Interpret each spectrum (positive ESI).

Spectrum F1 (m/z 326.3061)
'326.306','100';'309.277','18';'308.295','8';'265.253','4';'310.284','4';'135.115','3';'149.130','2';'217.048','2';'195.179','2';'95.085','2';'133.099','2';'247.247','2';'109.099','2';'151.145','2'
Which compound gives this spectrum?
[M+H]+ of NAE 18:1, C20H39NO2. Confidence 0.93. Elutes at 438 s.
Assigned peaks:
m/z 326.306 C20H40NO2+ (precursor)
m/z 309.277 C20H37O2+ loss of NH3
m/z 308.295 C20H38NO+ loss of H2O
m/z 265.253 C18H33O+ loss of C2H7NO
m/z 95.085 C7H11+

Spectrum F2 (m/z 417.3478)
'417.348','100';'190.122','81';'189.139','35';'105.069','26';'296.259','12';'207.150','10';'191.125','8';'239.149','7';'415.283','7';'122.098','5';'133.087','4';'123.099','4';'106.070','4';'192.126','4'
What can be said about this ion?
C26H45N2O2+; most likely C26H44N2O2 as [M+H]+. No structure assigned. Confidence 0.97. Elutes at 445 s.
Assigned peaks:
m/z 417.348 C26H45N2O2+ (precursor)
m/z 296.259 C18H34NO2+
m/z 207.150 C12H19N2O+
m/z 190.122 C12H16NO+
m/z 189.139 C12H17N2+
m/z 105.069 C8H9+
Chance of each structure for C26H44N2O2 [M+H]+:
CCCCCCCCCCCCCC(=O)NCCCC(=O)NCCc1ccccc1 (in silico): 16%
other: 84%

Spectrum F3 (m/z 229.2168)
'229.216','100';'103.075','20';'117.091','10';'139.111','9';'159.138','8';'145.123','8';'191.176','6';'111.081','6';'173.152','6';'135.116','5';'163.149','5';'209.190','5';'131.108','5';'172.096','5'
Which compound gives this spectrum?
C14H29O2+; most likely C14H28O2 as [M+H]+. No structure assigned. Class: Fatty Acyls. Confidence 0.98. Elutes at 450 s.
Assigned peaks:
m/z 229.216 C14H29O2+ (precursor)
m/z 173.152 C10H21O2+ loss of C4H8
m/z 163.149 C12H19+ loss of C2H10O2
m/z 159.138 C9H19O2+ loss of C5H10
m/z 145.123 C8H17O2+ loss of C6H12
m/z 117.091 C6H13O2+
m/z 111.081 C7H11O+
m/z 103.075 C5H11O2+

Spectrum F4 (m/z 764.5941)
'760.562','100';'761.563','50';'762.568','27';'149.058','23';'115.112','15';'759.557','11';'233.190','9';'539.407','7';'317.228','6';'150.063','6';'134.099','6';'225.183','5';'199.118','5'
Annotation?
No annotation. Elutes at 479 s.

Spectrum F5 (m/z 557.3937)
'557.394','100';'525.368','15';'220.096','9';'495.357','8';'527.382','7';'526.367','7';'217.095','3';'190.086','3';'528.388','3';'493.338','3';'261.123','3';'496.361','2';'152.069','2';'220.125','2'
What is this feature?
C31H54N2NaO5+; most likely C31H54N2O5 as [M+Na]+. No structure assigned. Confidence 0.97. Elutes at 483 s.
Assigned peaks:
m/z 557.394 C31H54N2NaO5+ (precursor)
m/z 528.388 C30H53N2NaO4+•
m/z 527.382 C30H52N2NaO4+ loss of CH2O
m/z 525.368 C30H50N2NaO4+ loss of CH4O
m/z 220.125 C17H16+•
m/z 217.095 C10H14N2NaO2+
m/z 190.086 C11H12NO2+
m/z 152.069 C6H11NNaO2+
Chance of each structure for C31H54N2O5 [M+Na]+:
CCCCCCCCCC(C)=CC(CC=CCCC(=O)N(C)C(COC)C(=O)N1CCCC1C(C)=O)OC: 33%
other: 67%

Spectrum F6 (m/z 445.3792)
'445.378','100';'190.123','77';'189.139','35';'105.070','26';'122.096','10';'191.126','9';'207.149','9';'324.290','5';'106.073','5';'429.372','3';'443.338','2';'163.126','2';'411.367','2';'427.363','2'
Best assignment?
C28H49N2O2+; most likely C28H48N2O2 as [M+H]+. No structure assigned. Confidence 0.99. Elutes at 509 s.
Assigned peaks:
m/z 445.378 C28H49N2O2+ (precursor)
m/z 324.290 C20H38NO2+
m/z 207.149 C12H19N2O+
m/z 190.123 C12H16NO+
m/z 189.139 C12H17N2+
m/z 122.096 C8H12N+
m/z 105.070 C8H9+

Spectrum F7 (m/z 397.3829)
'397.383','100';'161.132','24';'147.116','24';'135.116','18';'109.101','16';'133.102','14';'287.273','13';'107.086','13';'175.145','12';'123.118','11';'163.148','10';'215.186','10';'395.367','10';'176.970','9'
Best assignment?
Composition C29H49+; not identified further. Confidence 0.99. Elutes at 581 s.
Assigned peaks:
m/z 397.383 C29H49+ (precursor)
m/z 287.273 C21H35+
m/z 163.148 C12H19+
m/z 161.132 C12H17+
m/z 147.116 C11H15+
m/z 135.116 C10H15+
m/z 133.102 C10H13+
m/z 109.101 C8H13+
m/z 107.086 C8H11+
Chance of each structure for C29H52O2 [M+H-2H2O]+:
CCC(CCC(C)C1CCC2C3CCC4CC(O)CCC4(C)C3CC(O)C12C)C(C)C: 6%
Stigmastane-3,6-diol, CCC(CCC(C)C1CCC2C3CC(O)C4CC(O)CCC4(C)C3CCC12C)C(C)C: 5%
other: 89%

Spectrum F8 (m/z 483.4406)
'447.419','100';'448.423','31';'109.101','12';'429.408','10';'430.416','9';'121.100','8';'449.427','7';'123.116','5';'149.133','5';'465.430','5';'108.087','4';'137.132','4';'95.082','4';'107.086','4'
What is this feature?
C30H59O4+; most likely C30H58O4 as [M+H]+. No structure assigned. Class: Fatty Acyls. Confidence 0.97. Elutes at 596 s.
Assigned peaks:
m/z 465.430 C30H57O3+ loss of H2O
m/z 447.419 C30H55O2+ loss of 2 H2O
m/z 429.408 C30H53O+ loss of 3 H2O
m/z 137.132 C10H17+
m/z 123.116 C9H15+
m/z 121.100 C9H13+
m/z 109.101 C8H13+
Chance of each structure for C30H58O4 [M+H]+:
CCCCCCCCCCC(O)C1CCC(C2CCC(C(O)CCCCCCCCCC)O2)O1: 30%
CCCCCCCCCCCCCCC(O)C1CCC(C2CCC(C(O)CCCCCC)O2)O1: 10%
CCCCCCCCCCCCC(O)C1CCC(C2CCC(C(O)CCCCCCCC)O2)O1: 10%
CCCCCCCCCCC(O)C1CCC(C2CCC(C(O)CCCC(CCC)CCC)O2)O1: 4%
CCCCC(CC)CCCC(O)C1CCC(C2CCC(C(O)CCCC(CC)CCCC)O2)O1: 3%
other: 43%

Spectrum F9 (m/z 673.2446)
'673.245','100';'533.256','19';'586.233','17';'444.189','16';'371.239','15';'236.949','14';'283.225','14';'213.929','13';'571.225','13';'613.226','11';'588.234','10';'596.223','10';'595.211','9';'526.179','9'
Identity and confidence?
No confident match or formula. Elutes at 613 s.

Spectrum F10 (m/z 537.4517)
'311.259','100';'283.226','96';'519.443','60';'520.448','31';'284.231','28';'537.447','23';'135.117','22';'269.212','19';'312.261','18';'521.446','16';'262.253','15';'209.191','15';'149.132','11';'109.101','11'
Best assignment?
Composition C33H61O5+; not identified further. Class: Glycerolipids. Confidence 1.00. Elutes at 640 s.
Assigned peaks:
m/z 537.447 C33H61O5+ (precursor)
m/z 520.448 C33H60O4+•
m/z 519.443 C33H59O4+ loss of H2O
m/z 311.259 C19H35O3+
m/z 283.226 C17H31O3+
m/z 269.212 C16H29O3+
m/z 149.132 C11H17+
m/z 135.117 C10H15+
m/z 109.101 C8H13+

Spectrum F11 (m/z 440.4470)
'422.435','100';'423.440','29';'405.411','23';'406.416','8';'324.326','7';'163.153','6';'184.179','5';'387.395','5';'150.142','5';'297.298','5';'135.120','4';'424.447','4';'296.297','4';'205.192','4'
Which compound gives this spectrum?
Composition C28H58NO2+; not identified further. Confidence 0.97. Elutes at 656 s.
Assigned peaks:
m/z 422.435 C28H56NO+ loss of H2O
m/z 405.411 C28H53O+ loss of H2O + NH3
m/z 387.395 C28H51+ loss of 2 H2O + NH3
m/z 324.326 C21H42NO+

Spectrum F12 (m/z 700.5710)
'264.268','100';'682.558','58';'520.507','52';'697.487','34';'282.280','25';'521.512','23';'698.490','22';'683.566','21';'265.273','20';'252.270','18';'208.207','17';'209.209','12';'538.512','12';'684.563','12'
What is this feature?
Level 3: HexCer 18:1;O2/16:0 | C40H77NO8 | [M+H]+. Elutes at 667 s.
Assigned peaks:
m/z 682.558 C40H76NO7+ loss of H2O
m/z 538.512 C38H66O+•
m/z 520.507 C34H66NO2+
m/z 282.280 C18H36NO+
m/z 264.268 C18H34N+
m/z 252.270 C17H34N+
m/z 208.207 C14H26N+

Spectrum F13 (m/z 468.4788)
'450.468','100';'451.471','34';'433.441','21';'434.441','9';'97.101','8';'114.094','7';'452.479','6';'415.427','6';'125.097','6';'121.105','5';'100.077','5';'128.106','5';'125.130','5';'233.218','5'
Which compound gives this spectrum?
Composition C30H62NO2+; not identified further. Class: Fatty Acyls. Confidence 0.98. Elutes at 726 s.
Assigned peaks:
m/z 450.468 C30H60NO+ loss of H2O
m/z 433.441 C30H57O+ loss of H2O + NH3
m/z 415.427 C30H55+ loss of 2 H2O + NH3
m/z 128.106 C7H14NO+
m/z 125.097 C8H13O+
m/z 97.101 C7H13+

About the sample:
Organism or sample type: Cyanobacteria
MS platform: maXis
Dataset: Cyanobacteria Plate 32 33 34
